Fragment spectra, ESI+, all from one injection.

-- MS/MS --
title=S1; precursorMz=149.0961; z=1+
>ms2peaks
149.0962	100 "C10H13O+ precursor"
93.0704	36 "C7H9+ (loss of C3H4O)"
121.1013	20 "C9H13+ (loss of CO)"
107.0858	20 "C8H11+ (loss of C2H2O)"
121.0650	15 "C8H9O+ (loss of C2H4)"
79.0549	11 "C6H7+ (loss of C4H6O)"
91.0546	11 "C7H7+ (loss of C3H6O)"
131.0856	10 "C10H11+ (loss of H2O)"
81.0704	9 "C6H9+ (loss of C4H4O)"
105.0702	8 "C8H9+ (loss of C2H4O)"
107.0493	7 "C7H7O+ (loss of C3H6)"
103.0546	4 "C8H7+ (loss of C2H6O)"
121.0286	4
67.0550	4 "C5H7+ (loss of C5H6O)"
Interpretation: The ion is C10H13O+. Confidence 1.00. RT 271 s.

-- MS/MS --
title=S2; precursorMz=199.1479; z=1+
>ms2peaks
199.1481	100 "C15H19+ precursor"
143.0855	73 "C11H11+ (loss of C4H8)"
157.1011	24 "C12H13+ (loss of C3H6)"
105.0700	9 "C8H9+ (loss of C7H10)"
153.0698	8
171.1169	8 "C13H15+ (loss of C2H4)"
129.0698	8 "C10H9+ (loss of C5H10)"
69.0704	8 "C5H9+ (loss of C10H10)"
91.0545	7 "C7H7+ (loss of C8H12)"
184.1244	6
153.0905	6
171.0808	6
128.0621	5
81.0704	5 "C6H9+ (loss of C9H10)"
Interpretation: The ion is C15H19+. Confidence 1.00. RT 269 s.

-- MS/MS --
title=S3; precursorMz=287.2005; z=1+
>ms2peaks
287.1998	100 "C19H27O2+ precursor"
269.1897	20 "C19H25O+ (loss of H2O)"
241.1950	19 "C18H25+ (loss of CH2O2)"
259.2057	13 "C18H27O+ (loss of CO)"
185.1326	13 "C14H17+ (loss of C5H10O2)"
109.1013	12 "C8H13+ (loss of C11H14O2)"
171.1171	10 "C13H15+ (loss of C6H12O2)"
173.1323	10 "C13H17+ (loss of C6H10O2)"
95.0861	10 "C7H11+ (loss of C12H16O2)"
229.1587	10 "C16H21O+ (loss of C3H6O)"
147.1165	8 "C11H15+ (loss of C8H12O2)"
107.0860	8 "C8H11+ (loss of C11H16O2)"
199.1486	8 "C15H19+ (loss of C4H8O2)"
159.1167	8 "C12H15+ (loss of C7H12O2)"
Interpretation: The ion is C19H27O2+. May be an in-source fragment. Confidence 1.00. RT 272 s.

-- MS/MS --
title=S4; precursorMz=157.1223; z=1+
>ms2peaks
69.0706	100 "C5H9+ (loss of C4H8O2)"
83.0497	62 "C5H7O+ (loss of C4H10O)"
139.1118	50 "C9H15O+ (loss of H2O)"
93.0704	48 "C7H9+ (loss of C2H8O2)"
55.0550	47 "C4H7+ (loss of C5H10O2)"
97.1016	39 "C7H13+ (loss of C2H4O2)"
157.1220	34 "C9H17O2+ precursor"
97.0652	30 "C6H9O+ (loss of C3H8O)"
95.0860	27 "C7H11+ (loss of C2H6O2)"
121.1013	25 "C9H13+ (loss of 2 H2O)"
79.0549	23 "C6H7+ (loss of C3H10O2)"
81.0705	21 "C6H9+ (loss of C3H8O2)"
71.0862	19 "C5H11+ (loss of C4H6O2)"
67.0549	14 "C5H7+ (loss of C4H10O2)"
Interpretation: Ion C9H17O2+, likely [M+H]+ of C9H16O2; structure open. Class: Lactones. Confidence 0.93. RT 282 s.
Ranked candidates for C9H16O2 [M+H]+: 0.07 Hept-trans-2-en-1-yl acetate, CCCCC=CCOC(C)=O; 0.06 hex-2-en-1-yl propanoate, CCCC=CCOC(=O)CC; 0.04 Delta-nonalactone, CCCCC1CCCC(=O)O1; 0.03 Allyl hexanoate, C=CCOC(=O)CCCCC; 0.80 not listed

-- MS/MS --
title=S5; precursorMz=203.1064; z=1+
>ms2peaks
203.1065	100 "C13H15O2+ precursor"
188.0831	69 "C12H12O2+•"
157.1012	50 "C12H13+ (loss of CH2O2)"
161.0959	31 "C11H13O+ (loss of C2H2O)"
143.0855	23 "C11H11+ (loss of C2H4O2)"
160.0882	20 "C11H12O+•"
159.1167	15 "C12H15+ (loss of CO2)"
180.0800	15
56.9655	14
185.0962	13 "C13H13O+ (loss of H2O)"
161.0534	13
69.0341	12 "C4H5O+ (loss of C9H10O)"
55.0187	10 "C3H3O+ (loss of C10H12O)"
133.1013	10 "C10H13+ (loss of C3H2O2)"
Interpretation: The ion is C13H15O2+. Confidence 0.96. RT 276 s.

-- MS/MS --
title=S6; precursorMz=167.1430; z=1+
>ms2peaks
167.1429	100 "C11H19O+ precursor"
149.1325	78 "C11H17+ (loss of H2O)"
83.0861	54 "C6H11+ (loss of C5H8O)"
69.0706	45 "C5H9+ (loss of C6H10O)"
107.0858	39 "C8H11+ (loss of C3H8O)"
81.0704	30 "C6H9+ (loss of C5H10O)"
93.0703	27 "C7H9+ (loss of C4H10O)"
84.9602	21
121.1013	18 "C9H13+ (loss of C2H6O)"
111.0807	18 "C7H11O+ (loss of C4H8)"
67.0549	18 "C5H7+ (loss of C6H12O)"
79.0549	14 "C6H7+ (loss of C5H12O)"
97.0652	12 "C6H9O+ (loss of C5H10)"
55.0551	11 "C4H7+ (loss of C7H12O)"
Interpretation: The ion is C11H19O+. Confidence 1.00. RT 265 s.

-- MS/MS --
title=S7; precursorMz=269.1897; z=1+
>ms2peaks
269.1898	100 "C19H25O+ precursor"
197.1323	33 "C15H17+ (loss of C4H8O)"
213.1273	15 "C15H17O+ (loss of C4H8)"
209.1324	14 "C16H17+ (loss of C3H8O)"
251.1793	14 "C19H23+ (loss of H2O)"
227.1432	11 "C16H19O+ (loss of C3H6)"
195.1167	10 "C15H15+ (loss of C4H10O)"
171.1168	10 "C13H15+ (loss of C6H10O)"
211.1474	7
183.1169	7 "C14H15+ (loss of C5H10O)"
187.1116	6 "C13H15O+ (loss of C6H10)"
199.1480	6 "C15H19+ (loss of C4H6O)"
185.1320	6 "C14H17+ (loss of C5H8O)"
95.0861	6 "C7H11+ (loss of C12H14O)"
Interpretation: The ion is C19H25O+. Confidence 1.00. RT 277 s.

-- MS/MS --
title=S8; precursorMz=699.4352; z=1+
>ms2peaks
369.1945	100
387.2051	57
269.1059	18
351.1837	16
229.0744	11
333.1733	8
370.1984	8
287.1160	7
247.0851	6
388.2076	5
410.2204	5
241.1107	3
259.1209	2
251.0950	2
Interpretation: Unassigned. RT 265 s.

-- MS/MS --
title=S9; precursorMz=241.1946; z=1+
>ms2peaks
241.1949	100 "C18H25+ precursor"
185.1325	34 "C14H17+ (loss of C4H8)"
171.1168	24 "C13H15+ (loss of C5H10)"
173.1324	24 "C13H17+ (loss of C5H8)"
199.1482	24 "C15H19+ (loss of C3H6)"
117.0701	18 "C9H9+ (loss of C9H16)"
143.0853	16 "C11H11+ (loss of C7H14)"
157.1013	14 "C12H13+ (loss of C6H12)"
131.0856	13 "C10H11+ (loss of C8H14)"
129.0701	13 "C10H9+ (loss of C8H16)"
91.0546	6 "C7H7+ (loss of C11H18)"
133.1010	6 "C10H13+ (loss of C8H12)"
145.1010	6 "C11H13+ (loss of C7H12)"
81.0705	6 "C6H9+ (loss of C12H16)"
Interpretation: The ion is C18H25+. Confidence 0.99. RT 265 s.

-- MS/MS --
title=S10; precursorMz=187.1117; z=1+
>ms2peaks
187.1117	100 "C13H15O+ precursor"
145.1012	31 "C11H13+ (loss of C2H2O)"
159.1169	30 "C12H15+ (loss of CO)"
169.1010	27 "C13H13+ (loss of H2O)"
131.0856	18 "C10H11+ (loss of C3H4O)"
159.0806	10 "C11H11O+ (loss of C2H4)"
141.0699	10 "C11H9+ (loss of C2H6O)"
145.0651	8 "C10H9O+ (loss of C3H6)"
117.0700	8 "C9H9+ (loss of C4H6O)"
158.1089	6 "C12H14+•"
129.0702	6 "C10H9+ (loss of C3H6O)"
154.0773	5 "C12H10+•"
143.0853	5 "C11H11+ (loss of C2H4O)"
91.0548	3 "C7H7+ (loss of C6H8O)"
Interpretation: The ion is C13H15O+. Confidence 0.99. RT 268 s.

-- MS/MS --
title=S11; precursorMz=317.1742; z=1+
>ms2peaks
189.0909	100 "C12H13O2+ (loss of C7H12O2)"
317.1732	50 "C19H25O4+ precursor"
146.1044	49
145.1011	43 "C11H13+ (loss of C8H12O4)"
298.1879	32
252.1825	29
196.1202	15
270.1930	14
271.2047	14
271.1690	11 "C18H23O2+ (loss of CH2O2)"
93.0704	10 "C7H9+"
171.0804	10 "C12H11O+ (loss of C7H14O3)"
283.1643	9
95.0860	9 "C7H11+"
Interpretation: The ion is C19H25O4+. Confidence 0.92. RT 263 s.

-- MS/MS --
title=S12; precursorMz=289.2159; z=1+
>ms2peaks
161.0596	100 "C10H9O2+ (loss of C9H20)"
243.2105	79 "C18H27+ (loss of CH2O2)"
289.2156	75 "C19H29O2+ precursor"
243.1740	38 "C17H23O+ (loss of C2H6O)"
135.1168	35 "C10H15+ (loss of C9H14O2)"
187.1480	26 "C14H19+ (loss of C5H10O2)"
159.1168	26 "C12H15+ (loss of C7H14O2)"
109.1014	22 "C8H13+ (loss of C11H16O2)"
107.0858	21 "C8H11+ (loss of C11H18O2)"
173.1324	21 "C13H17+ (loss of C6H12O2)"
121.1013	20 "C9H13+ (loss of C10H16O2)"
225.1637	18 "C17H21+ (loss of C2H8O2)"
145.1013	17 "C11H13+ (loss of C8H16O2)"
123.1170	17 "C9H15+ (loss of C10H14O2)"
Interpretation: The ion is C19H29O2+. Confidence 1.00. RT 264 s.
Ranked candidates for C19H30O3 [M+H-H2O]+: 0.10 Oxandrolone, CC12COC(=O)CC1CCC1C2CCC2(C)C1CCC2(C)O; 0.90 not listed

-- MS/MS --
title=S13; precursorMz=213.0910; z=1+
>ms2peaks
135.0441	100 "C8H7O2+ (loss of C6H6)"
213.0909	91 "C14H13O2+ precursor"
107.0495	42 "C7H7O+ (loss of C7H6O)"
91.0547	11 "C7H7+ (loss of C7H6O2)"
167.0855	10 "C13H11+ (loss of CH2O2)"
103.0546	7 "C8H7+ (loss of C6H6O2)"
121.0286	6 "C7H5O2+ (loss of C7H8)"
195.0805	5 "C14H11O+ (loss of H2O)"
136.0473	3
177.0698	3
109.0287	3
129.0701	2
143.0855	2
152.0616	2
Interpretation: The ion is C14H13O2+. Class: Stilbenes. Confidence 1.00. RT 278 s.

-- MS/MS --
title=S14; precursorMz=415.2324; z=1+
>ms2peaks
125.0962	100 "C8H13O+"
97.1016	95 "C7H13+"
189.1120	67 "C9H17O4+"
415.2330	28 "C21H35O8+ precursor"
83.0861	27 "C6H11+"
55.0550	23 "C4H7+"
227.1276	23 "C12H19O4+ (loss of C9H16O4)"
107.0859	22 "C8H11+"
171.1013	11 "C9H15O3+"
67.0549	11 "C5H7+"
135.0805	10 "C9H11O+"
69.0342	8 "C4H5O+"
81.0706	7 "C6H9+"
79.0548	6 "C6H7+"
Interpretation: The ion is C21H35O8+. Confidence 0.94. RT 273 s.

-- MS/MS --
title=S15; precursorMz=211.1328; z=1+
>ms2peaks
81.0341	100 "C5H5O+ (loss of C7H14O2)"
193.1223	49 "C12H17O2+ (loss of H2O)"
83.0861	47 "C6H11+ (loss of C6H8O3)"
83.0497	35 "C5H7O+ (loss of C7H12O2)"
95.0496	35 "C6H7O+ (loss of C6H12O2)"
81.0704	26 "C6H9+ (loss of C6H10O3)"
175.1117	24 "C12H15O+ (loss of 2 H2O)"
157.1012	24 "C12H13+ (loss of 3 H2O)"
91.0547	23 "C7H7+ (loss of C5H12O3)"
211.1322	21 "C12H19O3+ precursor"
147.1167	20 "C11H15+ (loss of CH2O2 + H2O)"
119.0857	20 "C9H11+ (loss of C3H8O3)"
79.0548	20 "C6H7+ (loss of C6H12O3)"
105.0702	18 "C8H9+ (loss of C4H10O3)"
Interpretation: The ion is C12H19O3+. Confidence 1.00. RT 283 s.

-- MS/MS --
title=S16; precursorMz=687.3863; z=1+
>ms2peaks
355.1877	100 "C20H28NaO4+"
337.1771	51 "C20H26NaO3+"
356.1913	11
338.1805	5
378.2039	2
Interpretation: The ion is C40H56NaO8+. Confidence 0.96. RT 274 s.

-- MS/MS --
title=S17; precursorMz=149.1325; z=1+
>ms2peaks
149.1325	100 "C11H17+ precursor"
93.0703	45 "C7H9+ (loss of C4H8)"
81.0704	40 "C6H9+ (loss of C5H8)"
107.0859	39 "C8H11+ (loss of C3H6)"
121.1013	18 "C9H13+ (loss of C2H4)"
79.0548	16 "C6H7+ (loss of C5H10)"
67.0549	14 "C5H7+ (loss of C6H10)"
69.0706	7 "C5H9+ (loss of C6H8)"
95.0860	6 "C7H11+ (loss of C4H6)"
91.0547	4 "C7H7+ (loss of C4H10)"
83.0861	3 "C6H11+ (loss of C5H6)"
121.0649	3
55.0550	3 "C4H7+ (loss of C7H10)"
107.0496	2
Interpretation: The ion is C11H17+. Confidence 1.00. RT 263 s.

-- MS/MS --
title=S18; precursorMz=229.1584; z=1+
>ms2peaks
105.0338	100 "C7H5O+ (loss of C9H16)"
229.1592	60 "C16H21O+ precursor"
147.0804	41 "C10H11O+ (loss of C6H10)"
109.1014	35 "C8H13+ (loss of C8H8O)"
171.1167	30 "C13H15+ (loss of C3H6O)"
159.0804	26 "C11H11O+ (loss of C5H10)"
67.0549	18 "C5H7+ (loss of C11H14O)"
173.0961	16 "C12H13O+ (loss of C4H8)"
151.0391	11
95.0861	9 "C7H11+ (loss of C9H10O)"
211.1481	9 "C16H19+ (loss of H2O)"
133.0648	8 "C9H9O+ (loss of C7H12)"
81.0704	8 "C6H9+ (loss of C10H12O)"
159.1167	7 "C12H15+ (loss of C4H6O)"
Interpretation: The ion is C16H21O+. Confidence 1.00. RT 277 s.

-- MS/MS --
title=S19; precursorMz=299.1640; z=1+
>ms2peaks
155.0854	100 "C12H11+ (loss of C7H12O3)"
299.1643	71 "C19H23O3+ precursor"
253.1585	51 "C18H21O+ (loss of CH2O2)"
211.1480	22 "C16H19+ (loss of C3H4O3)"
107.0859	9 "C8H11+ (loss of C11H12O3)"
209.1323	9 "C16H17+ (loss of C3H6O3)"
145.1011	7 "C11H13+ (loss of C8H10O3)"
147.0803	6 "C10H11O+ (loss of C9H12O2)"
195.1168	6 "C15H15+ (loss of C4H8O3)"
156.0886	5
193.1012	5 "C15H13+ (loss of C4H10O3)"
181.1010	4 "C14H13+ (loss of C5H10O3)"
197.0958	4 "C14H13O+ (loss of C5H10O2)"
235.1484	4 "C18H19+ (loss of CH2O2 + H2O)"
Interpretation: The ion is C19H23O3+. Confidence 1.00. RT 265 s.

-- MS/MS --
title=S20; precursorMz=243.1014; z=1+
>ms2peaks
243.1015	100 "C15H15O3+ precursor"
149.0597	31 "C9H9O2+ (loss of C6H6O)"
121.0649	27 "C8H9O+ (loss of C7H6O2)"
133.0648	26 "C9H9O+ (loss of C6H6O2)"
119.0494	19 "C8H7O+ (loss of C7H8O2)"
91.0547	16 "C7H7+ (loss of C8H8O3)"
107.0494	11 "C7H7O+ (loss of C8H8O2)"
197.1324	10
105.0702	9 "C8H9+ (loss of C7H6O3)"
123.0442	8 "C7H7O2+ (loss of C8H8O)"
183.0805	7 "C13H11O+ (loss of C2H4O2)"
211.0751	7 "C14H11O2+ (loss of CH4O)"
225.0912	6 "C15H13O2+ (loss of H2O)"
165.0697	6 "C13H9+ (loss of C2H6O3)"
Interpretation: The ion is C15H15O3+. Class: Stilbenes. Confidence 1.00. RT 266 s.

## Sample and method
MS platform: Q Exactive
Run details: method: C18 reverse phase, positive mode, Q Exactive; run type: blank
Study: ONR Primary - Stool and Plasma
Tags: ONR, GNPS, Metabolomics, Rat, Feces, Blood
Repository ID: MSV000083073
